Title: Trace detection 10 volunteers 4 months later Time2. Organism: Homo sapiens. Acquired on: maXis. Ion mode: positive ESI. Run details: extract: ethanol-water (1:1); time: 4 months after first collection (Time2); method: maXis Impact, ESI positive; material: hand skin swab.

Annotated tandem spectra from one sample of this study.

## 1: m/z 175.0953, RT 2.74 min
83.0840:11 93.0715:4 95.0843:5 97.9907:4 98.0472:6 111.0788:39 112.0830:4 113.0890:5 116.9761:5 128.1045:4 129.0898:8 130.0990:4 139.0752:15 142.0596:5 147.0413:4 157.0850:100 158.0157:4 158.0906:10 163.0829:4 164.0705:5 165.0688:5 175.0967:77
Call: Ion formula C8H15O4+; adduct and structure open. May be an in-source fragment.
Peak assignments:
- 175.0967 precursor
- 157.0850 C8H13O3+ (loss of H2O)
- 139.0752 C8H11O2+ (loss of 2 H2O)
- 129.0898 C7H13O2+ (loss of CH2O2)
- 111.0788 C7H11O+ (loss of CH2O2 + H2O)
- 95.0843 C7H11+ (loss of CH4O4)
- 93.0715 C7H9+ (loss of CH6O4)
- 83.0840 C6H11+ (loss of C2H4O4)

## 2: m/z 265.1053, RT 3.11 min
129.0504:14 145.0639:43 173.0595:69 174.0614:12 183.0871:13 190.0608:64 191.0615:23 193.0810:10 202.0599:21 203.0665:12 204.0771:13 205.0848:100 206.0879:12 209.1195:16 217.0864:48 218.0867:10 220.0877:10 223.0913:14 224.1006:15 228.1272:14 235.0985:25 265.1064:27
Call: Ion formula C14H17O5+; adduct and structure open.
Peak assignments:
- 265.1064 precursor
- 235.0985 C13H15O4+ (loss of CH2O)
- 217.0864 C13H13O3+ (loss of CH4O2)
- 205.0848 C12H13O3+ (loss of C2H4O2)
- 173.0595 C11H9O2+ (loss of C3H8O3)
- 145.0639 C10H9O+ (loss of C4H8O4)
Chance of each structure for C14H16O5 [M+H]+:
- COC(=O)C=CC=Cc1cc(OC)c(O)c(OC)c1, p=0.13
- something else, p=0.87

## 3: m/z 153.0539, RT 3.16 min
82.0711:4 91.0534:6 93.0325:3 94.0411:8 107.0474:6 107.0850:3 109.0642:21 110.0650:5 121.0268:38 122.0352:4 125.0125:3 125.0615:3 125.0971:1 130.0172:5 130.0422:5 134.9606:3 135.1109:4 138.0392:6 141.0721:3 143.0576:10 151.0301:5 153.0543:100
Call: Ion formula C8H9O3+; adduct and structure open.
Peak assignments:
- 153.0543 precursor
- 125.0615 C7H9O2+ (loss of CO)
- 121.0268 C7H5O2+ (loss of CH4O)
- 109.0642 C7H9O+ (loss of CO2)
- 107.0474 C7H7O+ (loss of CH2O2)
- 93.0325 C6H5O+ (loss of C2H4O2)
- 91.0534 C7H7+ (loss of CH2O3)
Chance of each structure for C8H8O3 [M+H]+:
- methyl oxepine-3-carboxylate, COC(=O)C1=COC=CC=C1, p=0.06
- 2-(1-methoxyethylidene)cyclopent-4-ene-1,3-dione, COC(C)=C1C(=O)C=CC1=O, p=0.05
- something else, p=0.89

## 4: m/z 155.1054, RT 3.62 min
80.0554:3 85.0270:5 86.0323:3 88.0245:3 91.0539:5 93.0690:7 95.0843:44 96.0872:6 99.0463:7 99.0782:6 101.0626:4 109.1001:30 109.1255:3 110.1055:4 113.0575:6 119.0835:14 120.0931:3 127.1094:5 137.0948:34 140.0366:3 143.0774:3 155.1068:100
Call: C9H15O2+; most likely C9H14O2 as [M+H]+. No structure assigned.
Peak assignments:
- 155.1068 precursor
- 137.0948 C9H13O+ (loss of H2O)
- 119.0835 C9H11+ (loss of 2 H2O)
- 109.1001 C8H13+ (loss of CH2O2)
- 95.0843 C7H11+ (loss of C2H4O2)
- 93.0690 C7H9+ (loss of C2H6O2)
- 91.0539 C7H7+ (loss of C2H8O2)
- 85.0270 C4H5O2+ (loss of C5H10)
Chance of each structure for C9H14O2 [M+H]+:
- Octahydrocoumarin, trans-(-)-, O=C1CCC2CCCCC2O1, p=0.33
- 5-pent-1-enyloxolan-2-one, CCCC=CC1CCC(=O)O1, p=0.18
- 5-(3-methylbut-1-enyl)oxolan-2-one, CC(C)C=CC1CCC(=O)O1, p=0.05
- 5-(2,2-dimethylcyclopropyl)oxolan-2-one, CC1(C)CC1C1CCC(=O)O1, p=0.03
- something else, p=0.41

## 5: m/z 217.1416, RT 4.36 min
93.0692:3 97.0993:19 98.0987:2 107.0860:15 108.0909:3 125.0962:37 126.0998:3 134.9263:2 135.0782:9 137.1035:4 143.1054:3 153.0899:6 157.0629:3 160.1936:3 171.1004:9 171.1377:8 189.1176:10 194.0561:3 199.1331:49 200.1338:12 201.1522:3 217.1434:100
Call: C11H21O4+; most likely C11H20O4 as [M+H]+. No structure assigned.
Peak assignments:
- 217.1434 precursor
- 199.1331 C11H19O3+ (loss of H2O)
- 171.1377 C10H19O2+ (loss of CH2O2)
- 171.1004 C9H15O3+ (loss of C2H6O)
- 153.0899 C9H13O2+ (loss of C2H8O2)
- 143.1054 C8H15O2+ (loss of C3H6O2)
- 125.0962 C8H13O+ (loss of C3H8O3)
- 107.0860 C8H11+ (loss of C3H10O4)
- 97.0993 C7H13+ (loss of C4H8O4)
- 93.0692 C7H9+ (loss of C4H12O4)
Chance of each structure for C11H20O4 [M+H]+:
- azelaic acid monoethyl ester, CCOC(=O)CCCCCCCC(=O)O, p=0.54
- Undecanedioic acid, O=C(O)CCCCCCCCCC(=O)O, p=0.03
- something else, p=0.43

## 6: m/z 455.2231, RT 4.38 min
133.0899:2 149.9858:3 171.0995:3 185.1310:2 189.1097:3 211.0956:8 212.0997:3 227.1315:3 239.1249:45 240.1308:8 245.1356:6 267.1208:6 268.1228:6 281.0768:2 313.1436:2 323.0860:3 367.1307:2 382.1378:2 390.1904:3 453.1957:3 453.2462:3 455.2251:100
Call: Ion formula probably C21H36NaO9+.
Peak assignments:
- 455.2251 precursor
- 313.1436 C19H21O4+ (loss of C2H15NaO5)
- 189.1097 C9H17O4+

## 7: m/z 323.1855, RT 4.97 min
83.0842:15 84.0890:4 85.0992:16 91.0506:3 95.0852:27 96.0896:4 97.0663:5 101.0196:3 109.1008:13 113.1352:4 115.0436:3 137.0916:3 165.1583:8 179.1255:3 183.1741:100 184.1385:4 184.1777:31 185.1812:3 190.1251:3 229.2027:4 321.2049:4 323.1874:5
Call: C15H31O5S+; most likely C15H30O5S as [M+H]+. No structure assigned.
Peak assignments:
- 323.1874 precursor
- 183.1741 C12H23O+ (loss of C3H8O4S)
- 109.1008 C8H13+
- 97.0663 C6H9O+
- 95.0852 C7H11+
- 85.0992 C6H13+
- 83.0842 C6H11+
Chance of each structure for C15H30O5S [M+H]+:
- 3-dodecanoyloxypropane-1-sulfonic acid, CCCCCCCCCCCC(=O)OCCCS(=O)(=O)O, p=0.23
- something else, p=0.77

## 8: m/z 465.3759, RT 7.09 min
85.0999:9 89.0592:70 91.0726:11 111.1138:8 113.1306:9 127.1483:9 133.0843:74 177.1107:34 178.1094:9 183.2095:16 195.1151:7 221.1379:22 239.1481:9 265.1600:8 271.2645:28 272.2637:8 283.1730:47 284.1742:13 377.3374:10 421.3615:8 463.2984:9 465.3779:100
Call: C25H53O7+; most likely C25H52O7 as [M+H]+. No structure assigned.
Peak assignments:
- 465.3779 precursor
- 283.1730 C12H27O7+ (loss of C13H26)
- 271.2645 C17H35O2+ (loss of C8H18O5)
- 239.1481 C10H23O6+
- 183.2095 C13H27+
- 127.1483 C9H19+
- 113.1306 C8H17+
- 85.0999 C6H13+
Chance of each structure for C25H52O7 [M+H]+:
- CCCCCCCCCCCCCOCCOCCOCCOCCOCCOCCO, p=0.34
- CC(C)CCCCCCCCCCOCCOCCOCCOCCOCCOCCO, p=0.13
- something else, p=0.53

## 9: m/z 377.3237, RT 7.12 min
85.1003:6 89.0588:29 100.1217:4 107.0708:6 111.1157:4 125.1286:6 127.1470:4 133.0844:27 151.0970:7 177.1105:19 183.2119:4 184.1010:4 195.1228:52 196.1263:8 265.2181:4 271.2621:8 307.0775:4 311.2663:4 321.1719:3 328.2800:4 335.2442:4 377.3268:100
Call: C21H45O5+; most likely C21H44O5 as [M+H]+. No structure assigned. Likely class: Organooxygen compounds.
Peak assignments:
- 377.3268 precursor
- 271.2621 C17H35O2+ (loss of C4H10O3)
- 195.1228 C8H19O5+ (loss of C13H26)
- 183.2119 C13H27+ (loss of C8H18O5)
- 151.0970 C6H15O4+
- 127.1470 C9H19+
- 111.1157 C8H15+
- 107.0708 C4H11O3+
- 85.1003 C6H13+
Chance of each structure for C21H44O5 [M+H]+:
- 2-[2-[2-(2-tridecoxyethoxy)ethoxy]ethoxy]ethanol, CCCCCCCCCCCCCOCCOCCOCCOCCO, p=0.43
- 2-[2-[2-[2-(11-methyldodecoxy)ethoxy]ethoxy]ethoxy]ethanol, CC(C)CCCCCCCCCCOCCOCCOCCOCCO, p=0.05
- something else, p=0.52

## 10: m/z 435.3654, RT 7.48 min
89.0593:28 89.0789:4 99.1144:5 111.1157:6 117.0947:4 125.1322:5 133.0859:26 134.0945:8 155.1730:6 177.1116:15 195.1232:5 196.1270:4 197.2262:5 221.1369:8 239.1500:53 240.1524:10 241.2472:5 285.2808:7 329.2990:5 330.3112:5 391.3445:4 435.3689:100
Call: C24H51O6+; most likely C24H50O6 as [M+H]+. No structure assigned.
Peak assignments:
- 435.3689 precursor
- 391.3445 C22H47O5+ (loss of C2H4O)
- 285.2808 C18H37O2+ (loss of C6H14O4)
- 239.1500 C10H23O6+ (loss of C14H28)
- 197.2262 C14H29+
- 195.1232 C8H19O5+
- 125.1322 C9H17+
- 111.1157 C8H15+
Chance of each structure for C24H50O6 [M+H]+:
- CCCCCCCCCCCCCCOCCOCCOCCOCCOCCO, p=0.47
- something else, p=0.53

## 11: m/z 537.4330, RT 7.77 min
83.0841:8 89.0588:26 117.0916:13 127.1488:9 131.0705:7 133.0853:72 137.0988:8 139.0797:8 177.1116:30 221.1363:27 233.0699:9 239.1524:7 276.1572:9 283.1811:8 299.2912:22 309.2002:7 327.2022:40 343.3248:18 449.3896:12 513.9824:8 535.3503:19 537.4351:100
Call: C29H61O8+; most likely C29H60O8 as [M+H]+. No structure assigned.
Peak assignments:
- 537.4351 precursor
- 327.2022 C14H31O8+
- 299.2912 C19H39O2+
- 131.0705 C6H11O3+
- 127.1488 C9H19+
- 117.0916 C6H13O2+
- 83.0841 C6H11+
Chance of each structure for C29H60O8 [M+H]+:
- CCCCCCCCCCCCCCCOCCOCCOCCOCCOCCOCCOCCO, p=0.29
- something else, p=0.71

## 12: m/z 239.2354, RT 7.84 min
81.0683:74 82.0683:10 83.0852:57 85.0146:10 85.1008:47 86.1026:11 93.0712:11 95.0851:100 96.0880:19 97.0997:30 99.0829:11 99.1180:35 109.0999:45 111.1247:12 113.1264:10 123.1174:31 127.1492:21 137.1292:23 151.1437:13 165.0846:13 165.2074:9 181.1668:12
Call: Ion formula C16H31O+; adduct and structure open.
Peak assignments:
- 127.1492 C9H19+ (loss of C7H12O)
- 123.1174 C9H15+ (loss of C7H16O)
- 109.0999 C8H13+ (loss of C8H18O)
- 99.1180 C7H15+ (loss of C9H16O)
- 97.0997 C7H13+ (loss of C9H18O)
- 95.0851 C7H11+ (loss of C9H20O)
- 93.0712 C7H9+ (loss of C9H22O)
- 85.1008 C6H13+ (loss of C10H18O)
- 83.0852 C6H11+ (loss of C10H20O)
- 81.0683 C6H9+ (loss of C10H22O)

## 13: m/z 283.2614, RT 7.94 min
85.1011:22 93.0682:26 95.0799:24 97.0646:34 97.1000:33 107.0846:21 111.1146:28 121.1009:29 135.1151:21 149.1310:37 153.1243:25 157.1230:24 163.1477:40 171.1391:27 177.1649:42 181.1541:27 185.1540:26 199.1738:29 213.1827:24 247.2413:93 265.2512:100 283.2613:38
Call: Ion formula C18H35O2+; adduct and structure open.
Peak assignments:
- 283.2613 precursor
- 265.2512 C18H33O+ (loss of H2O)
- 247.2413 C18H31+ (loss of 2 H2O)
- 213.1827 C13H25O2+ (loss of C5H10)
- 185.1540 C11H21O2+ (loss of C7H14)
- 171.1391 C10H19O2+ (loss of C8H16)
- 157.1230 C9H17O2+ (loss of C9H18)
- 149.1310 C11H17+ (loss of C7H18O2)
- 135.1151 C10H15+ (loss of C8H20O2)
- 121.1009 C9H13+ (loss of C9H22O2)
- 107.0846 C8H11+ (loss of C10H24O2)
- 97.1000 C7H13+ (loss of C11H22O2)
- 97.0646 C6H9O+ (loss of C12H26O)
- 93.0682 C7H9+ (loss of C11H26O2)
- 85.1011 C6H13+ (loss of C12H22O2)
